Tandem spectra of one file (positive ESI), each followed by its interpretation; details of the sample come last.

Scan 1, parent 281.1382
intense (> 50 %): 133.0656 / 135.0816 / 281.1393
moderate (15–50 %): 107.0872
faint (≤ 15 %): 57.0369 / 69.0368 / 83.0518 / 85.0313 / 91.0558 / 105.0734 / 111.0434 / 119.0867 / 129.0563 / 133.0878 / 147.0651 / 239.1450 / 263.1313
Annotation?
Composition C15H21O5+; not identified further. It comes off at 0.8 min.
Peaks: 111.0434: C6H7O2+ | 119.0867: C9H11+ | 133.0656: C9H9O+ | 135.0816: C9H11O+ | 147.0651: C6H11O4+ | 281.1393: precursor

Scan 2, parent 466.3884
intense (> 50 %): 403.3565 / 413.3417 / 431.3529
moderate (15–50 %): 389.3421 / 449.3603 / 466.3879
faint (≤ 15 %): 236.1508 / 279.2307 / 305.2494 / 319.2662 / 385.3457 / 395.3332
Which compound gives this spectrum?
Composition C28H52NO4+; not identified further. It comes off at 1.8 min.
Peaks: 279.2307: C18H31O2+ | 305.2494: C20H33O2+ | 385.3457: C27H45O+ (CH7NO3 lost) | 389.3421: C26H45O2+ (C2H7NO2 lost) | 395.3332: C28H43O+ (H9NO3 lost) | 403.3565: C27H47O2+ (CH5NO2 lost) | 413.3417: C28H45O2+ (2 H2O + NH3 lost) | 431.3529: C28H47O3+ (H2O + NH3 lost) | 449.3603: C28H49O4+ (NH3 lost) | 466.3879: precursor

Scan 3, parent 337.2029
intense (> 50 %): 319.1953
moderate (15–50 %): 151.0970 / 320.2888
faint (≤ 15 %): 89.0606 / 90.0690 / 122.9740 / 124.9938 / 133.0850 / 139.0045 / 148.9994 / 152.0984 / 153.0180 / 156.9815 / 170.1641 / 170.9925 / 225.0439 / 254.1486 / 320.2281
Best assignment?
Not annotated. It comes off at 1.8 min.

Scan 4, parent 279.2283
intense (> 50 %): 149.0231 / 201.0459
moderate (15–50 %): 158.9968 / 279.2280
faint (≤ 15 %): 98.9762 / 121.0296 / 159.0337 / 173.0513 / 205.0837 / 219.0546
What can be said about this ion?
Unassigned. It comes off at 2.2 min.

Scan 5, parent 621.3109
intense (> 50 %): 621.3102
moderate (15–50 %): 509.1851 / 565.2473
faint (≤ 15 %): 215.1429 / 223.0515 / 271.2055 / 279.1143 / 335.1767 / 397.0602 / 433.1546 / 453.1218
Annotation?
Likely formula C33H50O7P2 ([M+H]+, ion C33H51O7P2+). Likely class: Benzene and substituted derivatives. It comes off at 4.8 min.
Candidates for C33H50O7P2 [M+H]+, with the chance of each: 30% CC(C)(C)c1ccc(OP2OCC3(CO2)COP(=O)(Oc2ccc(C(C)(C)C)cc2C(C)(C)C)OC3)c(C(C)(C)C)c1 | 4% CC(C)(C)c1ccc(OP2(=O)OCC3(CO2)COP(=O)(c2ccc(C(C)(C)C)cc2C(C)(C)C)OC3)c(C(C)(C)C)c1 (in silico) | 66% not listed
Peaks: 215.1429: C15H19O+ | 223.0515: C11H12O3P+ | 271.2055: C19H27O+ | 279.1143: C15H20O3P+ | 397.0602: C17H19O7P2+ | 433.1546: C19H31O7P2+ | 453.1218: C21H27O7P2+ | 509.1851: C25H35O7P2+ | 565.2473: C29H43O7P2+ (C4H8 lost) | 621.3102: precursor

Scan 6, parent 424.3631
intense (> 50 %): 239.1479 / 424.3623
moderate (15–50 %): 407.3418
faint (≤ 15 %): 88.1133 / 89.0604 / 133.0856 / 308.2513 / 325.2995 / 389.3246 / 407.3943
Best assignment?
Laureth-5, CCCCCCCCCCCCOCCOCCOCCOCCOCCO or a close isomer (C22H46O6, [M+NH4]+). It comes off at 5.1 min.
Candidates for C22H46O6 [M+NH4]+, with the chance of each: 38% Laureth-5, CCCCCCCCCCCCOCCOCCOCCOCCOCCO | 4% CCCCCCCCCCC(C)OCCOCCOCCOCCOCCO | 58% not listed
Peaks: 239.1479: C10H23O6+ | 389.3246: C22H45O5+ (H2O + NH3 lost) | 424.3623: precursor

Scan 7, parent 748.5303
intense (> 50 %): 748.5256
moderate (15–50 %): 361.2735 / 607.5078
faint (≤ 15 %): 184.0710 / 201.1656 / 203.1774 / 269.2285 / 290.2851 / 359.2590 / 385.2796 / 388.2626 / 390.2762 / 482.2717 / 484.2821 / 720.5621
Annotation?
Composition C43H75NO7P+; not identified further. It comes off at 6.4 min.
Peaks: 269.2285: C20H29+ | 290.2851: C20H36N+ | 359.2590: C23H35O3+ | 361.2735: C23H37O3+ | 390.2762: C20H41NO4P+ | 484.2821: C25H43NO6P+ | 748.5256: precursor

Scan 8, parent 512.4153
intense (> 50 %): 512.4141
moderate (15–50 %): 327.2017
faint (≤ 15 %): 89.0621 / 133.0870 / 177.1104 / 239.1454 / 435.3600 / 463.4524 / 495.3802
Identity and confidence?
Likely formula C26H54O8 ([M+NH4]+, ion C26H58NO8+). It comes off at 7.1 min.
Candidates for C26H54O8 [M+NH4]+, with the chance of each: 13% Dodecylheptaglycol, CCCCCCCCCCCCOCCOCCOCCOCCOCCOCCOCCO | 7% CCCCCCCCCCC(C)OCCOCCOCCOCCOCCOCCOCCO (in silico) | 6% CCCCCCCC(CCCC)OCCOCCOCCOCCOCCOCCOCCO | 74% not listed
Peaks: 133.0870: C6H13O3+ | 327.2017: C14H31O8+ | 512.4141: precursor

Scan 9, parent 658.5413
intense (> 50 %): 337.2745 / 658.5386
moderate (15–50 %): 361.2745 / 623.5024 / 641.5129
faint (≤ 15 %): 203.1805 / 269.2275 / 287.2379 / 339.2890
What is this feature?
Head-group and chain ions give diacylglycerol: DG 18:2_20:4, C41H68O5, [M+NH4]+. It comes off at 7.2 min.
Peaks: 203.1805: C15H23+ | 269.2275: C20H29+ | 287.2379: C20H31O+ | 337.2745: C21H37O3+ | 339.2890: C21H39O3+ | 361.2745: C23H37O3+ | 623.5024: C41H67O4+ (H2O + NH3 lost) | 641.5129: C41H69O5+ (NH3 lost) | 658.5386: precursor

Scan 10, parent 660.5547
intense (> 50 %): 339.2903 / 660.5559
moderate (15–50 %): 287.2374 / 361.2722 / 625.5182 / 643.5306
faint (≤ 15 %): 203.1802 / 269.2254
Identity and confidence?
DG 18:1_20:4, C41H70O5, [M+NH4]+; diacylglycerol by its class-specific fragments. It comes off at 7.6 min.
Peaks: 203.1802: C15H23+ | 269.2254: C20H29+ | 287.2374: C20H31O+ | 339.2903: C21H39O3+ | 361.2722: C23H37O3+ | 625.5182: C41H69O4+ (H2O + NH3 lost) | 643.5306: C41H71O5+ (NH3 lost) | 660.5559: precursor

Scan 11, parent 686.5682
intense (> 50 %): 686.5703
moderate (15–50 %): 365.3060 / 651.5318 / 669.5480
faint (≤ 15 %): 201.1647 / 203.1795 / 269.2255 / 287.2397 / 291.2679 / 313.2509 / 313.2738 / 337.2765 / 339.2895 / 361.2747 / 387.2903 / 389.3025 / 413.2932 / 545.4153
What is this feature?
Level 3: DG 40:6 | C43H72O5 | [M+NH4]+. It comes off at 7.7 min.
Peaks: 201.1647: C15H21+ | 203.1795: C15H23+ | 269.2255: C20H29+ | 291.2679: C20H35O+ | 313.2509: C22H33O+ | 313.2738: C19H37O3+ | 339.2895: C21H39O3+ | 361.2747: C23H37O3+ | 365.3060: C23H41O3+ | 387.2903: C25H39O3+ | 651.5318: C43H71O4+ (H2O + NH3 lost) | 669.5480: C43H73O5+ (NH3 lost) | 686.5703: precursor

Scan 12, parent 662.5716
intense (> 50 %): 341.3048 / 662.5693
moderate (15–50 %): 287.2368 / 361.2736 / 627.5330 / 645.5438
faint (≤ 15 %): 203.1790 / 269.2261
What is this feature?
DG 18:0_20:4, C41H72O5, [M+NH4]+; diacylglycerol by its class-specific fragments. Chain lengths come from the fragments; sn-positions and double-bond positions are open. It comes off at 8.1 min.
Peaks: 203.1790: C15H23+ | 269.2261: C20H29+ | 287.2368: C20H31O+ | 341.3048: C21H41O3+ | 361.2736: C23H37O3+ | 627.5330: C41H71O4+ (H2O + NH3 lost) | 645.5438: C41H73O5+ (NH3 lost) | 662.5693: precursor

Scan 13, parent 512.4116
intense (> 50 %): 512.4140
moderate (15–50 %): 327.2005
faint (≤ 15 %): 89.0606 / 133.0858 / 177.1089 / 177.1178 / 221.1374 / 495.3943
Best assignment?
Likely formula C26H54O8 ([M+NH4]+, ion C26H58NO8+). Likely class: Organooxygen compounds. It comes off at 8.2 min.
Candidates for C26H54O8 [M+NH4]+, with the chance of each: 14% Dodecylheptaglycol, CCCCCCCCCCCCOCCOCCOCCOCCOCCOCCOCCO | 7% CCCCCCCCCCC(C)OCCOCCOCCOCCOCCOCCOCCO (in silico) | 6% CCCCCCCC(CCCC)OCCOCCOCCOCCOCCOCCOCCO | 73% not listed
Peaks: 89.0606: C4H9O2+ | 133.0858: C6H13O3+ | 221.1374: C10H21O5+ | 327.2005: C14H31O8+ | 512.4140: precursor

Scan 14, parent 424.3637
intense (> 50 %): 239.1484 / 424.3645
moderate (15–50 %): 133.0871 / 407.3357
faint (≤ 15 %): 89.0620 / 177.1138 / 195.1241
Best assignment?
Laureth-5, CCCCCCCCCCCCOCCOCCOCCOCCOCCO or a close isomer (C22H46O6, [M+NH4]+). It comes off at 8.5 min.
Candidates for C22H46O6 [M+NH4]+, with the chance of each: 39% Laureth-5, CCCCCCCCCCCCOCCOCCOCCOCCOCCO | 4% CCCCCCCCCCC(C)OCCOCCOCCOCCOCCO | 57% not listed
Peaks: 195.1241: C8H19O5+ | 239.1484: C10H23O6+ | 407.3357: C22H47O6+ (NH3 lost) | 424.3645: precursor

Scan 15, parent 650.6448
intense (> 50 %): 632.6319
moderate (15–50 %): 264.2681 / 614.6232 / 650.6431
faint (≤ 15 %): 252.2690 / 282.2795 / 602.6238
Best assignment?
[M+H]+ of Cer 18:1;O2/24:0, C42H83NO3 (rule-based lipid annotation). It comes off at 8.9 min.
Peaks: 252.2690: C17H34N+ | 264.2681: C18H34N+ | 282.2795: C18H36NO+ | 602.6238: C41H80NO+ (CH4O2 lost) | 614.6232: C42H80NO+ (2 H2O lost) | 632.6319: C42H82NO2+ (H2O lost) | 650.6431: precursor

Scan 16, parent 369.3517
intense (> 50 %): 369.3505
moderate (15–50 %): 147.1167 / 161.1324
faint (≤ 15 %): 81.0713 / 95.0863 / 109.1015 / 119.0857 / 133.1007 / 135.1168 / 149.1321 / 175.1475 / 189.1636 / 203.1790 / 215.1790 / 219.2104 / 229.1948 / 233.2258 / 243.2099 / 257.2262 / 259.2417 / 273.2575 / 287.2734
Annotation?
Composition C27H45+; not identified further. Likely class: Steroids and steroid derivatives. It comes off at 10.9 min.
Peaks: 95.0863: C7H11+ | 109.1015: C8H13+ | 119.0857: C9H11+ | 133.1007: C10H13+ | 135.1168: C10H15+ | 147.1167: C11H15+ | 149.1321: C11H17+ | 161.1324: C12H17+ | 175.1475: C13H19+ | 189.1636: C14H21+ | 203.1790: C15H23+ | 215.1790: C16H23+ | 219.2104: C16H27+ | 229.1948: C17H25+ | 233.2258: C17H29+ | 243.2099: C18H27+ | 257.2262: C19H29+ | 259.2417: C19H31+ | 273.2575: C20H33+ (C7H12 lost) | 287.2734: C21H35+ (C6H10 lost) | 369.3505: precursor

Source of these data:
Source: Homo sapiens
Method: positive mode
Material: postmortem serum
Clinical group: Sudden Infant Death Syndrome
Data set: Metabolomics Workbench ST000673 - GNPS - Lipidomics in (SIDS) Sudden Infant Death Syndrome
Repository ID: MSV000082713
